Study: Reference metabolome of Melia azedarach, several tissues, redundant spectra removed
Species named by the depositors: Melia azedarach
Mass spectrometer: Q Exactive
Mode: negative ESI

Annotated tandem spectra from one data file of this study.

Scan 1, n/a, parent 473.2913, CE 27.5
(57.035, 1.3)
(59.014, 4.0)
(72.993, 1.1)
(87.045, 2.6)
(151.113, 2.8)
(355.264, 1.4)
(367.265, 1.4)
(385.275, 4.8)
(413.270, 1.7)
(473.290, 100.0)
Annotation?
Ion formula C28H41O6-; adduct and structure open. (p = 1.00).
Peak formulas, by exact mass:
- 57.035 C3H5O-
- 59.014 C2H3O2-
- 72.993 C2HO3-
- 87.045 C4H7O2-
- 151.113 C10H15O-
- 355.264 C24H35O2-
- 367.265 C25H35O2-
- 385.275 C25H37O3-
- 413.270 C26H37O4-
- 473.290 precursor

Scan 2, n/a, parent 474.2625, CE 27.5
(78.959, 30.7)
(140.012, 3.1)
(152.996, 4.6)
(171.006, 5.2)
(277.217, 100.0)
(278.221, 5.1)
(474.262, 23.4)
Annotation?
Level 3: LPE 18:3 | C23H42NO7P | [M-H]-. Double-bond position and branching are not determined.
Peak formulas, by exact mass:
- 78.959 O3P-
- 152.996 C3H6O5P-
- 171.006 C3H8O6P-
- 474.262 precursor

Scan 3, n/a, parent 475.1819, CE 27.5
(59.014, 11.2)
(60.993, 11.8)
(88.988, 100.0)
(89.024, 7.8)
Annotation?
Formula only (level 4): ion C21H31O12-; adduct uncertain.
Peak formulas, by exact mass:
- 59.014 C2H3O2-
- 60.993 CHO3-
- 88.988 C2HO4-
- 89.024 C3H5O3-

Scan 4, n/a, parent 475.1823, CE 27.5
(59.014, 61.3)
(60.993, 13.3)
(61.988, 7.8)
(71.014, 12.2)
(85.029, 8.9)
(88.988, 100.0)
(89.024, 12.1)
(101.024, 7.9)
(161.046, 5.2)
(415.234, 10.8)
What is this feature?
Precursor ion composition C21H31O12-; no structure assigned.
Peak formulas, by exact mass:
- 59.014 C2H3O2-
- 60.993 CHO3-
- 71.014 C3H3O2-
- 85.029 C4H5O2-
- 88.988 C2HO4-
- 89.024 C3H5O3-
- 101.024 C4H5O3-
- 161.046 C6H9O5-

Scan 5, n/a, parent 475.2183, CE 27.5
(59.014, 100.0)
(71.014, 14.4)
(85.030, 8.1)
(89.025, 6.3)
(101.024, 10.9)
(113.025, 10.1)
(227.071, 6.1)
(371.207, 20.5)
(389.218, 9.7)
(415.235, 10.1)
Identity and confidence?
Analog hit: Geranyl 6-O-alpha-L-arabinofuranosyl-beta-D-glucopyranoside | CC(C)=CCCC(C)=CCOC1OC(COC2OC(CO)C(O)C2O)C(O)C(O)C1O | [M-H]- | delta +27.9949 | +CO. 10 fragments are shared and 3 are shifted. Ion C22H35O11-, neutral C22H36O11. The scaffold is a hypothesis.
Peak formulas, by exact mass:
- 59.014 C2H3O2-
- 71.014 C3H3O2-
- 85.030 C4H5O2-
- 89.025 C3H5O3-
- 101.024 C4H5O3-
- 113.025 C5H5O3-

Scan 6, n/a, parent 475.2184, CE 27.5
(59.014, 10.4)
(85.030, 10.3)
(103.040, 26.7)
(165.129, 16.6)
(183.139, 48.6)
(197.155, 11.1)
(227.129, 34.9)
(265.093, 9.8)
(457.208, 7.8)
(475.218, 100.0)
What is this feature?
Ion C22H35O11-, likely [M-H]- of C22H36O11; structure open. (p = 0.99).
Peak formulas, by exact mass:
- 59.014 C2H3O2-
- 85.030 C4H5O2-
- 103.040 C4H7O3-
- 165.129 C11H17O-
- 183.139 C11H19O2-
- 197.155 C12H21O2-
- 227.129 C12H19O4-
- 265.093 C10H17O8-
- 457.208 C22H33O10-
- 475.218 precursor

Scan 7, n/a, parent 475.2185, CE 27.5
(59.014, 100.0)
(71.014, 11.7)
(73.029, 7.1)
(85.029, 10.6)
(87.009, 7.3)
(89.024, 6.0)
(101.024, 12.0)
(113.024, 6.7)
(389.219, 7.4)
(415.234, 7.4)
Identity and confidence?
Ion C22H35O11-, likely [M-H]- of C22H36O11; structure open. (p = 0.94).
Peak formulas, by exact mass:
- 59.014 C2H3O2-
- 71.014 C3H3O2-
- 73.029 C3H5O2-
- 85.029 C4H5O2-
- 87.009 C3H3O3-
- 89.024 C3H5O3-
- 101.024 C4H5O3-
- 113.024 C5H5O3-
- 389.219 C19H33O8-

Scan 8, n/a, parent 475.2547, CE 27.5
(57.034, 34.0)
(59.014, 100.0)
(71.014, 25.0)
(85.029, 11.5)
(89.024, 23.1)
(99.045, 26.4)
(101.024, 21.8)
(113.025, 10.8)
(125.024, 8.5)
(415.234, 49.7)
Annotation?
Level 3: related to the [M+CH3COO]- ion of a known compound, CC(O)C=CC1C(C)C(OC2OC(CO)C(O)C(O)C2O)C(O)CC1(C)C, with +C2H2 (+26.0157 Da). (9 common, 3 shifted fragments) Ion C23H39O10-, neutral C21H36O8. The link is tentative.
Peak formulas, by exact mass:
- 59.014 C2H3O2-
- 71.014 C3H3O2-
- 85.029 C4H5O2-
- 89.024 C3H5O3-
- 99.045 C5H7O2-
- 101.024 C4H5O3-
- 113.025 C5H5O3-
- 125.024 C6H5O3-
- 415.234 C21H35O8-

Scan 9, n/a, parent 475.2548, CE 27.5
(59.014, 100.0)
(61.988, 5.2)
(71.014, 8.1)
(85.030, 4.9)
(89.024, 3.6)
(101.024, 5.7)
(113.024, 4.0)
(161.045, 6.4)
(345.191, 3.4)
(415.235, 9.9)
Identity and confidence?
Ion formula C23H39O10-; adduct and structure open. (p = 0.99).
Peak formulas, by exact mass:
- 59.014 C2H3O2-
- 71.014 C3H3O2-
- 85.030 C4H5O2-
- 101.024 C4H5O3-
- 113.024 C5H5O3-
- 161.045 C6H9O5-
- 415.235 C21H35O8-

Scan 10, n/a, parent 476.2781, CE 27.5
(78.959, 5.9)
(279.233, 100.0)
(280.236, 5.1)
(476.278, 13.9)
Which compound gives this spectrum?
Level 3: LPE 18:2 | C23H44NO7P | [M-H]-. The chain is known only by its carbons and double bonds.
Peak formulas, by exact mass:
- 78.959 O3P-
- 279.233 C18H31O2-
- 476.278 precursor

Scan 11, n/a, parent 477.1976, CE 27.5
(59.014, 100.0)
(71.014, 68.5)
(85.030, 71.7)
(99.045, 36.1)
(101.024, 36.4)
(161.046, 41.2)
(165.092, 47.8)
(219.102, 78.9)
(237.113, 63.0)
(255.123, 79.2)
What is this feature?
Ion formula C21H33O12-; adduct and structure open. (p = 0.98).
Peak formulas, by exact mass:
- 59.014 C2H3O2-
- 71.014 C3H3O2-
- 85.030 C4H5O2-
- 99.045 C5H7O2-
- 101.024 C4H5O3-
- 161.046 C6H9O5-
- 165.092 C10H13O2-
- 219.102 C13H15O3-
- 237.113 C13H17O4-

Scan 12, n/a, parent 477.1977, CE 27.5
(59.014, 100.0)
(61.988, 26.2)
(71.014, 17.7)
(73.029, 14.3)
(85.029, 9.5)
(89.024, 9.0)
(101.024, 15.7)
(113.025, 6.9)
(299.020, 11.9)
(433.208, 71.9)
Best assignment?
Ion formula C21H33O12-; adduct and structure open. (p = 0.99).
Peak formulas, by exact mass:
- 59.014 C2H3O2-
- 71.014 C3H3O2-
- 73.029 C3H5O2-
- 85.029 C4H5O2-
- 89.024 C3H5O3-
- 101.024 C4H5O3-
- 113.025 C5H5O3-
- 433.208 C20H33O10-

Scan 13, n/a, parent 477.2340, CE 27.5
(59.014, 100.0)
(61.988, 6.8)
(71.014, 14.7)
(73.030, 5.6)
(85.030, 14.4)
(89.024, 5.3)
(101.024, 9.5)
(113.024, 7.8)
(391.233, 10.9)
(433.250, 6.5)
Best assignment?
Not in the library, but it fragments like Geranyl 6-O-alpha-L-arabinofuranosyl-beta-D-glucopyranoside (CC(C)=CCCC(C)=CCOC1OC(COC2OC(CO)C(O)C2O)C(O)C(O)C1O) offset by +30.0106 = +CH2O. (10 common, 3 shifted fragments) So [M-H]- of C22H38O11. The link is tentative.
Peak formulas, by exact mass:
- 59.014 C2H3O2-
- 71.014 C3H3O2-
- 73.030 C3H5O2-
- 85.030 C4H5O2-
- 89.024 C3H5O3-
- 101.024 C4H5O3-
- 113.024 C5H5O3-

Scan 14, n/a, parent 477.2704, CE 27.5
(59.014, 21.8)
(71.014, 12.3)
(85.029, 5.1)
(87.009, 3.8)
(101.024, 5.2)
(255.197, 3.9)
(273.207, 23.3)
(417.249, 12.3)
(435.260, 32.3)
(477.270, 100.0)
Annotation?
Ion formula C23H41O10-; adduct and structure open. (p = 0.99).
Peak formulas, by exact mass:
- 59.014 C2H3O2-
- 71.014 C3H3O2-
- 85.029 C4H5O2-
- 87.009 C3H3O3-
- 101.024 C4H5O3-
- 255.197 C15H27O3-
- 273.207 C15H29O4-
- 417.249 C21H37O8-
- 435.260 C21H39O9-
- 477.270 precursor

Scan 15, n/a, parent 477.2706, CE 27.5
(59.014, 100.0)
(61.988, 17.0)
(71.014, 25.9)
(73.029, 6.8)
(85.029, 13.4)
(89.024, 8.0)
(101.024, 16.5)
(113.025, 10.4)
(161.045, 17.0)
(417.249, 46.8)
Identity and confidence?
Level 3: related to the [M+CH3COO]- ion of a known compound, CC(O)C=CC1C(C)C(OC2OC(CO)C(O)C(O)C2O)C(O)CC1(C)C, with +C2H4 (+28.0313 Da). (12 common, 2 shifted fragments) That gives C21H38O8 ([M+CH3COO]-). Treat the relationship as a lead only.
Peak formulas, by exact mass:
- 59.014 C2H3O2-
- 71.014 C3H3O2-
- 73.029 C3H5O2-
- 85.029 C4H5O2-
- 89.024 C3H5O3-
- 101.024 C4H5O3-
- 113.025 C5H5O3-
- 161.045 C6H9O5-
- 417.249 C21H37O8-

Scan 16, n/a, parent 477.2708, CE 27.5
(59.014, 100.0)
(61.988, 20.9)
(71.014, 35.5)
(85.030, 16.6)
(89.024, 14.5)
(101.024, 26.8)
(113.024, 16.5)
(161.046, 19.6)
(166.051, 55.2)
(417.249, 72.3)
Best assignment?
Ion formula C23H41O10-; adduct and structure open. (p = 0.99).
Peak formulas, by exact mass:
- 59.014 C2H3O2-
- 71.014 C3H3O2-
- 85.030 C4H5O2-
- 89.024 C3H5O3-
- 101.024 C4H5O3-
- 113.024 C5H5O3-
- 161.046 C6H9O5-
- 417.249 C21H37O8-

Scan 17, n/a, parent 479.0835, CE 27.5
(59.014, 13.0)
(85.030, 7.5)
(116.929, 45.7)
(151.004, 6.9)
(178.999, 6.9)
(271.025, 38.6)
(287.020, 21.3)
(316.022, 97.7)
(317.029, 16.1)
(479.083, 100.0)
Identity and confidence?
[M-H]- of C21H20O13: Myricetin-3-O-galactoside, O=c1c(OC2OC(CO)C(O)C(O)C2O)c(-c2cc(O)c(O)c(O)c2)oc2cc(O)cc(O)c12, or an isomer much like it. Class: Flavonoids. (p = 0.96).
Peak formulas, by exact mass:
- 59.014 C2H3O2-
- 85.030 C4H5O2-
- 316.022 C15H8O8-•
- 479.083 precursor
Structure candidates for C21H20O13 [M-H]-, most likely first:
- Myricetin-3-O-galactoside, O=c1c(OC2OC(CO)C(O)C(O)C2O)c(-c2cc(O)c(O)c(O)c2)oc2cc(O)cc(O)c12: 42%
- something else: 58%

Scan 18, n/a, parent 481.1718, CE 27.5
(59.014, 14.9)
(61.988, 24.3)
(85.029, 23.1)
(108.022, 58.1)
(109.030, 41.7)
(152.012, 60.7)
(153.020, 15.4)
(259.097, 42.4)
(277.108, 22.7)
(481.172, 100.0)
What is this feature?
Ion formula C23H29O11-; adduct and structure open. (p = 1.00).
Peak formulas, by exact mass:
- 59.014 C2H3O2-
- 85.029 C4H5O2-
- 108.022 C6H4O2-•
- 109.030 C6H5O2-
- 152.012 C7H4O4-•
- 153.020 C7H5O4-
- 259.097 C15H15O4-
- 481.172 precursor

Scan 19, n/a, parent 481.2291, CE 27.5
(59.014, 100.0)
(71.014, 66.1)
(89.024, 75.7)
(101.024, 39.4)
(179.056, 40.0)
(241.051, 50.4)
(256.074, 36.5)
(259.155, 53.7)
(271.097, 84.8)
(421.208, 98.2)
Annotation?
Ion formula C21H37O12-; adduct and structure open. (p = 0.99).
Peak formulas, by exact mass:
- 59.014 C2H3O2-
- 71.014 C3H3O2-
- 89.024 C3H5O3-
- 101.024 C4H5O3-
- 179.056 C6H11O6-
- 241.051 C14H9O4-
- 256.074 C15H12O4-•

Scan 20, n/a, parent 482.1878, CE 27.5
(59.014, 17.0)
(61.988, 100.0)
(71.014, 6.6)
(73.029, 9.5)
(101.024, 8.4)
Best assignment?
Precursor ion composition C19H32NO13-; no structure assigned.
Peak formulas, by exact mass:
- 59.014 C2H3O2-
- 71.014 C3H3O2-
- 73.029 C3H5O2-
- 101.024 C4H5O3-

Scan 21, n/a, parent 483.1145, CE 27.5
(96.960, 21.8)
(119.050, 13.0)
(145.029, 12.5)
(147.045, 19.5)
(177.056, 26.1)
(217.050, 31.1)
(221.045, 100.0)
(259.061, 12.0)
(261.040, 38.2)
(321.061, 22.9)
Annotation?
Ion C21H23O13-, likely [M-H]- of C21H24O13; structure open. (p = 0.99).
Peak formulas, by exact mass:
- 119.050 C8H7O-
- 145.029 C9H5O2-
- 147.045 C9H7O2-
- 177.056 C10H9O3-
- 217.050 C12H9O4-
- 221.045 C11H9O5-
- 259.061 C14H11O5-
- 261.040 C13H9O6-

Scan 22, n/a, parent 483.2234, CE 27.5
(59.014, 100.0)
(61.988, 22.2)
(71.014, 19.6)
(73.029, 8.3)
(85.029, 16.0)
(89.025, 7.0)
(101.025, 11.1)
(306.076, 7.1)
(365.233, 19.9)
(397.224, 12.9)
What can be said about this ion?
Ion formula C24H35O10-; adduct and structure open. (p = 0.97).
Peak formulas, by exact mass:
- 59.014 C2H3O2-
- 71.014 C3H3O2-
- 73.029 C3H5O2-
- 85.029 C4H5O2-
- 89.025 C3H5O3-
- 101.025 C4H5O3-
- 397.224 C21H33O7-

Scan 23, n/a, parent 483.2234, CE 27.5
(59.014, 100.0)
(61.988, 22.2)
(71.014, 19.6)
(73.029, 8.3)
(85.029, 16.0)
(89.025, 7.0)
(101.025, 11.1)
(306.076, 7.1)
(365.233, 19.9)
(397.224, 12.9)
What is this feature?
Ion formula C24H35O10-; adduct and structure open. (p = 0.97).
Peak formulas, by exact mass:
- 59.014 C2H3O2-
- 71.014 C3H3O2-
- 73.029 C3H5O2-
- 85.029 C4H5O2-
- 89.025 C3H5O3-
- 101.025 C4H5O3-
- 397.224 C21H33O7-

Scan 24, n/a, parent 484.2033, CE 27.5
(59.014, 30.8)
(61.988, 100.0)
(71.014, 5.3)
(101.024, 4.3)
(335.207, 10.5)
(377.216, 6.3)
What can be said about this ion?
The ion is best explained as C19H34NO13-.
Peak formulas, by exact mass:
- 59.014 C2H3O2-
- 71.014 C3H3O2-
- 101.024 C4H5O3-
- 335.207 C16H31O7-

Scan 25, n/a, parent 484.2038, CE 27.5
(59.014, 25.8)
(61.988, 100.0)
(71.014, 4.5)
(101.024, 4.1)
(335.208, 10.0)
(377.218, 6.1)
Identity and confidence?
The ion is best explained as C19H34NO13-.
Peak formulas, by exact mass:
- 59.014 C2H3O2-
- 71.014 C3H3O2-
- 101.024 C4H5O3-
- 335.208 C16H31O7-
- 377.218 C18H33O8-

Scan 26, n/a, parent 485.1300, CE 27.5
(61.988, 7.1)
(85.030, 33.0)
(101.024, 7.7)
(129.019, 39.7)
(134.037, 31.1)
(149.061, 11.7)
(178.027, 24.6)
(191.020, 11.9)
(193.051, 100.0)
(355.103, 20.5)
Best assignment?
Ion C21H25O13-, likely [M-H]- of C21H26O13; structure open. (p = 0.98).
Peak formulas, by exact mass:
- 85.030 C4H5O2-
- 101.024 C4H5O3-
- 129.019 C5H5O4-
- 134.037 C8H6O2-•
- 149.061 C9H9O2-
- 178.027 C9H6O4-•
- 191.020 C6H7O7-
- 193.051 C10H9O4-
- 355.103 C16H19O9-

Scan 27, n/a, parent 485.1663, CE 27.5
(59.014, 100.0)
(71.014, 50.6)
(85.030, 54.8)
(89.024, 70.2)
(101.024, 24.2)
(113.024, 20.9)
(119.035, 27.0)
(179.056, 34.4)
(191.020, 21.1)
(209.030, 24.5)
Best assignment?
Ion formula C22H29O12-; adduct and structure open. (p = 0.96).
Peak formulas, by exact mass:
- 59.014 C2H3O2-
- 71.014 C3H3O2-
- 85.030 C4H5O2-
- 89.024 C3H5O3-
- 101.024 C4H5O3-
- 113.024 C5H5O3-
- 119.035 C4H7O4-
- 179.056 C6H11O6-
- 191.020 C6H7O7-
- 209.030 C6H9O8-

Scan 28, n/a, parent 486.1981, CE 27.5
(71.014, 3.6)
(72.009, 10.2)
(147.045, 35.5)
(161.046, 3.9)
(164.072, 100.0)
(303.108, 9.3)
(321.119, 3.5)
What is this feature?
Ion formula probably C22H32NO11-. (p = 0.81).
Peak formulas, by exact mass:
- 72.009 C2H2NO2-
- 147.045 C9H7O2-
- 164.072 C9H10NO2-
- 303.108 C13H19O8-

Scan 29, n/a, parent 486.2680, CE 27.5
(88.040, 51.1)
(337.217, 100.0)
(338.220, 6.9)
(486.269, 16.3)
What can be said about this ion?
Unassigned.

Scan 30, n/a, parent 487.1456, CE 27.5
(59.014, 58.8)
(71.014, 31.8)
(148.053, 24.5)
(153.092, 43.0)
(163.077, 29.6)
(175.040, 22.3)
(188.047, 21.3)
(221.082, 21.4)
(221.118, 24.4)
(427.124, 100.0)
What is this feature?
Ion formula C21H27O13-; adduct and structure open. (p = 0.93).
Peak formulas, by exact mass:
- 59.014 C2H3O2-
- 71.014 C3H3O2-
- 148.053 C9H8O2-•
- 153.092 C9H13O2-
- 163.077 C10H11O2-
- 175.040 C10H7O3-
- 221.082 C12H13O4-
- 221.118 C13H17O3-
- 427.124 C19H23O11-
